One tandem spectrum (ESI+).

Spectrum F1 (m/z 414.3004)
# > 50 %
96.0808 [C6H10N+], 414.3000 [C26H40NO3+ precursor]
# 15–50 %
396.2912 [C26H38NO2+]
# 4–15 %
98.0965 [C6H12N+], 319.1534, 320.2585 [C20H34NO2+], 379.1732
# ≤ 4 %
91.0542 [C7H7+], 133.1016, 329.1370, 333.1682, 337.1635, 361.2027, 365.1593
The ion is C26H40NO3+. (p = 1.00). Retention 482 s.

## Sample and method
Source given for the study: environmental samples
Acquired on: Q Exactive
Sample: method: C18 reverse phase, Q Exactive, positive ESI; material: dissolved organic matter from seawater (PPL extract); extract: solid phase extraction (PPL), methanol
Study: Lab ETNP 2017 and 2018
Repository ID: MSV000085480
